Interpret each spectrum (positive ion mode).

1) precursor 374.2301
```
(81.0700 8) C6H9+,
(92.0706 17) C3H10NO2+,
(95.0855 10) C7H11+,
(121.1011 8) C9H13+,
(133.1011 8) C10H13+,
(145.1012 9) C11H13+,
(147.1168 15) C11H15+,
(159.1168 17) C12H15+,
(161.1325 18) C12H17+,
(185.1322 9) C14H17+,
(333.2035 20) C18H30NaO4+,
(355.2635 17),
(356.2664 9),
(374.2306 100) C20H33NNaO4+ (precursor)
```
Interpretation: The ion is C20H33NNaO4+. This ion alone may not settle the call. Estimated probability 0.97. It comes off at 5.8 min.

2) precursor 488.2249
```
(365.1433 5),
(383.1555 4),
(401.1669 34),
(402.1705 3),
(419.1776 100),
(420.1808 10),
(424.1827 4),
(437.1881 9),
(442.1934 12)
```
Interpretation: No confident match or formula. It comes off at 5.8 min.

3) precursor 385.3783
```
(69.0702 11) C5H9+,
(81.0700 16) C6H9+,
(86.0965 100) C5H12N+,
(95.0856 18) C7H11+,
(103.1228 10) C5H15N2+,
(107.0854 11) C8H11+,
(109.1012 10) C8H13+,
(121.1012 11) C9H13+,
(135.1168 9) C10H15+,
(165.0908 10),
(350.3413 21) C23H44NO+,
(367.3690 93) C23H47N2O+,
(368.3724 13),
(385.3775 43) C23H49N2O2+ (precursor)
```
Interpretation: Likely formula C23H48N2O2 ([M+H]+, ion C23H49N2O2+). Estimated probability 0.92. It comes off at 5.9 min.
Possible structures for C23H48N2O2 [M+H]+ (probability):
- CCCCCCC(O)CCCCCCCCCCC(=O)NCCCCCN (in silico), p=0.10
- CCCCCCCCC(O)CCCCCCCCC(=O)NCCCCCN (in silico), p=0.04
- CCCCCCCCCCCCCCCC(O)CC(=O)NCCCCCN (in silico), p=0.03
- not listed, p=0.83

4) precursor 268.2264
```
(81.0700 2),
(95.0855 3),
(96.0443 2),
(110.0600 12) C6H8NO+,
(222.2216 11) C15H28N+,
(250.2163 100) C16H28NO+,
(251.2197 7),
(268.2273 5) C16H30NO2+ (precursor)
```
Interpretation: The ion is C16H30NO2+. Estimated probability 1.00. It comes off at 5.9 min.

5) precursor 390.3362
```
(57.0703 1),
(58.0656 20) C3H8N+,
(69.0338 1),
(71.0858 1),
(81.0700 1),
(91.0542 53) C7H7+,
(92.0576 1),
(95.0854 2),
(109.1012 1),
(149.0233 6),
(298.2732 25) C18H36NO2+,
(299.2764 2),
(390.3369 100) C25H44NO2+ (precursor)
```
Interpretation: Likely formula C25H44NO2 ([M]+, ion C25H44NO2+). Estimated probability 0.94. It comes off at 5.9 min.
Possible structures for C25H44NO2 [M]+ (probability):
- C[N+](C)(CCCCCCCCCCCCCCCC(=O)O)Cc1ccccc1 (in silico), p=0.20
- COC(=O)CCCCCCCCCCCCCC[N+](C)(C)Cc1ccccc1 (in silico), p=0.03
- not listed, p=0.77

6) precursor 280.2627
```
(55.0547 22) C4H7+,
(67.0545 51) C5H7+,
(69.0702 46) C5H9+,
(81.0700 89) C6H9+,
(83.0856 38) C6H11+,
(93.0699 23) C7H9+,
(95.0855 100) C7H11+,
(97.1011 28) C7H13+,
(109.1011 55) C8H13+,
(121.1011 24) C9H13+,
(123.1167 31) C9H15+,
(245.2261 37) C18H29+,
(263.2364 37) C18H31O+,
(280.2624 33) C18H34NO+ (precursor)
```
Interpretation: The ion is C18H34NO+. Class: Fatty Acyls. Possibly formed in the source. Estimated probability 1.00. It comes off at 5.9 min.

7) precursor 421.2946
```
(69.0702 6) C5H9+,
(81.0700 12) C6H9+,
(85.0649 9) C5H9O+,
(93.0699 7) C7H9+,
(95.0855 12) C7H11+,
(107.0854 6) C8H11+,
(109.1011 7) C8H13+,
(121.1011 8) C9H13+,
(135.1167 6) C10H15+,
(151.0754 45) C9H11O2+,
(163.0754 8) C10H11O2+,
(177.0909 15) C11H13O2+,
(191.1066 100) C12H15O2+,
(205.1222 27) C13H17O2+
```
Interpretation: The ion is C25H41O5+. Estimated probability 0.92. It comes off at 6.0 min.

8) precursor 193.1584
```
(69.0701 37) C5H9+,
(81.0700 23) C6H9+,
(93.0699 46) C7H9+,
(95.0491 23) C6H7O+,
(95.0855 28) C7H11+,
(107.0854 39) C8H11+,
(109.0648 79) C7H9O+,
(109.1011 27) C8H13+,
(119.0854 39) C9H11+,
(123.1168 34) C9H15+,
(133.1011 44) C10H13+,
(135.1167 64) C10H15+,
(175.1481 76) C13H19+,
(193.1585 100) C13H21O+ (precursor)
```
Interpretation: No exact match. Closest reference: 12-Hydroxy lauric acid, O=C(O)CCCCCCCCCCCO ([M+H-2H2O]+ 181.1587), shifted by +12.0000 (+C). Ion formula C13H21O+. The scaffold is a hypothesis. It comes off at 6.1 min.

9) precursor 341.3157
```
(57.0703 3),
(69.0701 3),
(71.0857 2),
(86.0601 6) C4H8NO+,
(86.0965 74) C5H12N+,
(95.0854 3),
(103.1230 3),
(142.1226 46) C8H16NO+,
(145.1335 2),
(159.1492 100) C8H19N2O+,
(160.1527 3),
(268.2630 14) C17H34NO+,
(285.2894 17) C17H37N2O+,
(341.3164 35) C20H41N2O2+ (precursor)
```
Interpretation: Likely formula C20H40N2O2 ([M+H]+, ion C20H41N2O2+). Class: Carboximidic acids and derivatives. Estimated probability 0.97. It comes off at 6.2 min.
Possible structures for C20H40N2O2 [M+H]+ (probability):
- CCCCCCCCCCCC(=O)NCCCCCNC(=O)CC (in silico), p=0.13
- not listed, p=0.87

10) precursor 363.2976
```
(57.0704 2) C4H9+,
(67.0545 2) C5H7+,
(69.0701 3) C5H9+,
(81.0700 4) C6H9+,
(84.0809 2) C5H10N+,
(86.0965 16) C5H12N+,
(93.0699 2) C7H9+,
(95.0856 4) C7H11+,
(103.1229 2) C5H15N2+,
(109.1012 3) C8H13+,
(121.1011 2) C9H13+,
(123.1168 2) C9H15+,
(148.0751 1),
(363.2978 100) C20H40N2NaO2+ (precursor)
```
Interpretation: Likely formula C20H40N2O2 ([M+Na]+, ion C20H40N2NaO2+). This ion alone may not settle the call. Estimated probability 0.91. It comes off at 6.2 min.

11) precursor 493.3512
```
(69.0702 9) C5H9+,
(81.0699 12) C6H9+,
(89.0597 8),
(95.0854 16) C7H11+,
(105.0698 8) C8H9+,
(109.1011 9) C8H13+,
(119.0855 10) C9H11+,
(121.1010 8) C9H13+,
(161.1324 14) C12H17+,
(165.0910 100) C10H13O2+,
(203.1064 19) C13H15O2+,
(205.1223 20) C13H17O2+,
(439.3202 22) C29H43O3+,
(457.3297 8) C29H45O4+
```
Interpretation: The ion is C29H49O6+. Estimated probability 0.98. It comes off at 6.3 min.

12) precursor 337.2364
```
(55.0547 54) C4H7+,
(67.0545 49) C5H7+,
(69.0701 54) C5H9+,
(81.0700 62) C6H9+,
(83.0856 97) C6H11+,
(93.0699 43) C7H9+,
(95.0855 75) C7H11+,
(111.0804 51) C7H11O+,
(119.0856 40) C9H11+,
(125.0961 63) C8H13O+,
(175.0967 40) C8H15O4+,
(301.2161 39) C20H29O2+,
(319.2267 100) C20H31O3+,
(337.2361 76) C20H33O4+ (precursor)
```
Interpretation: Formula only (level 4): ion C20H33O4+; adduct uncertain. It comes off at 6.3 min.

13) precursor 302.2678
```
(57.0703 5) C4H9+,
(69.0701 3),
(71.0858 3),
(72.0446 14) C3H6NO+,
(81.0700 4) C6H9+,
(91.0542 3),
(93.0700 2),
(95.0855 3),
(105.0699 3),
(119.0854 2),
(212.2372 14) C14H30N+,
(240.2321 100) C15H30NO+,
(241.2353 6),
(274.2736 10) C16H36NO2+
```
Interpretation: Likely formula C17H35NO3 ([M+H]+, ion C17H36NO3+). Estimated probability 0.90. It comes off at 6.3 min.

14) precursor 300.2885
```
(57.0703 19) C4H9+,
(69.0702 38) C5H9+,
(71.0858 17) C5H11+,
(81.0700 41) C6H9+,
(83.0856 32) C6H11+,
(89.0597 26),
(95.0855 25) C7H11+,
(97.1011 32) C7H13+,
(109.1011 17) C8H13+,
(135.1167 19) C10H15+,
(232.1477 21),
(247.2419 23) C18H31+,
(265.2520 22) C18H33O+,
(282.2786 100) C18H36NO+
```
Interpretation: The ion is C18H38NO2+. Class: Fatty Acyls. Estimated probability 1.00. It comes off at 6.3 min.

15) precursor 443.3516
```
(69.0702 19) C5H9+,
(81.0700 24) C6H9+,
(83.0856 8) C6H11+,
(93.0698 8) C7H9+,
(95.0855 23) C7H11+,
(105.0698 8) C8H9+,
(109.1012 15) C8H13+,
(119.0855 12) C9H11+,
(123.1167 10) C9H15+,
(133.1011 9) C10H13+,
(147.1167 13) C11H15+,
(165.0910 100) C10H13O2+,
(203.1794 19),
(205.1223 12) C13H17O2+
```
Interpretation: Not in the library, but it fragments like ergocalciferol (C=C1CCC(O)CC1=CC=C1CCCC2(C)C1CCC2C(C)C=CC(C)C(C)C) offset by +46.0055 = +CH2O2. That gives C29H46O3 ([M+H]+). The scaffold is a hypothesis. It comes off at 6.4 min.

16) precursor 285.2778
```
(55.0547 26) C4H7+,
(57.0703 22) C4H9+,
(62.0604 42),
(67.0545 33) C5H7+,
(69.0702 57) C5H9+,
(71.0858 14) C5H11+,
(81.0700 81) C6H9+,
(83.0856 57) C6H11+,
(95.0855 100) C7H11+,
(97.1012 67) C7H13+,
(109.1012 60) C8H13+,
(111.1168 25) C8H15+,
(116.9859 11),
(123.1167 28) C9H15+
```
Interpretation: The ion is C18H37O2+. Estimated probability 1.00. It comes off at 6.7 min.

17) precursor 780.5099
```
(57.0703 11) C4H9+,
(71.0858 26) C5H11+,
(85.1012 17) C6H13+,
(87.0441 38) C4H7O2+,
(89.0597 29) C4H9O2+,
(103.0389 100) C4H7O3+,
(121.0647 9) C8H9O+,
(131.0702 11) C6H11O3+,
(133.0859 18) C6H13O3+,
(147.0653 9) C6H11O4+,
(147.0805 7) C10H11O+,
(175.0967 5) C8H15O4+,
(247.2054 13) C17H27O+,
(291.2313 14) C19H31O2+
```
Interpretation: Likely formula C39H70O14 ([M+NH4]+, ion C39H74NO14+). Estimated probability 0.99. It comes off at 6.7 min.
Possible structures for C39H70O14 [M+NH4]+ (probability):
- CCCCCCCCCc1ccc(OCCOCCOCCOCCOCCOCCOCCOCCOCCOCCOCCOCC(=O)O)cc1, p=0.43
- CCC(C)CCC(CC)c1ccc(OCCOCCOCCOCCOCCOCCOCCOCCOCCOCCOCCOCC(=O)O)cc1, p=0.06
- not listed, p=0.51

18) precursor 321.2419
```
(67.0546 7) C5H7+,
(71.0858 20) C5H11+,
(79.0543 6) C6H7+,
(81.0700 8) C6H9+,
(91.0542 8) C7H7+,
(93.0698 7) C7H9+,
(95.0855 9) C7H11+,
(99.0804 13) C6H11O+,
(105.0699 8) C8H9+,
(107.0855 6) C8H11+,
(119.0855 6) C9H11+,
(131.0854 11) C10H11+,
(187.1481 8) C14H19+,
(205.1587 100) C14H21O+
```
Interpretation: Level 3: related to FA 18:3;O, with +C2H2 (+26.0157 Da). Likely C20H32O3, observed as [M+H]+. Suggests C2H2 more (two carbons and a double bond). Treat the relationship as a lead only. It comes off at 6.7 min.

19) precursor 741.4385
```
(87.0441 4) C4H7O2+,
(89.0597 9) C4H9O2+,
(111.0417 6) C4H8NaO2+,
(133.0860 5) C6H13O3+,
(155.0681 4) C6H12NaO3+,
(183.0991 3) C8H16NaO3+,
(185.0423 4) C6H10NaO5+,
(213.0743 4) C8H14NaO5+,
(229.0692 3) C8H14NaO6+,
(271.1521 4) C12H24NaO5+,
(287.1470 3) C12H24NaO6+,
(301.1255 3) C12H22NaO7+,
(683.4349 12),
(741.4395 100) C37H66NaO13+ (precursor)
```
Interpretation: Likely formula C37H66O13 ([M+Na]+, ion C37H66NaO13+). Estimated probability 0.92. It comes off at 6.7 min.
Possible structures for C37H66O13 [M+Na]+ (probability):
- CCCCCCCCCc1ccc(OCCOCCOCCOCCOCCOCCOCCOCCOCCOCCOCC(=O)O)cc1, p=0.44
- CCC(C)CCC(CC)c1ccc(OCCOCCOCCOCCOCCOCCOCCOCCOCCOCCOCC(=O)O)cc1, p=0.05
- not listed, p=0.51

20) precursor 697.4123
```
(57.0339 3) C3H5O+,
(87.0441 2) C4H7O2+,
(89.0596 7) C4H9O2+,
(111.0415 6) C4H8NaO2+,
(126.0287 2),
(133.0856 4) C6H13O3+,
(155.0676 3) C6H12NaO3+,
(183.0992 2) C8H16NaO3+,
(185.0424 2) C6H10NaO5+,
(257.0999 2) C10H18NaO6+,
(271.1515 2) C12H24NaO5+,
(345.1538 3) C16H25O8+,
(639.4070 12),
(697.4133 100) C35H62NaO12+ (precursor)
```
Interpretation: Likely formula C35H62O12 ([M+Na]+, ion C35H62NaO12+). Estimated probability 0.98. It comes off at 6.7 min.
Possible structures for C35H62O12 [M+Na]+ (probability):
- CCCCCCCCCc1ccc(OCCOCCOCCOCCOCCOCCOCCOCCOCCOCC(=O)O)cc1, p=0.12
- CC(C)(C)CC(C)(C)c1ccc(OCCOCCCOCCOCCOCCOCCOCCOCCOCCOCC(=O)O)cc1 (in silico), p=0.03
- not listed, p=0.85

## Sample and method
Source: Homo sapiens
Mass spectrometer: Q Exactive
Study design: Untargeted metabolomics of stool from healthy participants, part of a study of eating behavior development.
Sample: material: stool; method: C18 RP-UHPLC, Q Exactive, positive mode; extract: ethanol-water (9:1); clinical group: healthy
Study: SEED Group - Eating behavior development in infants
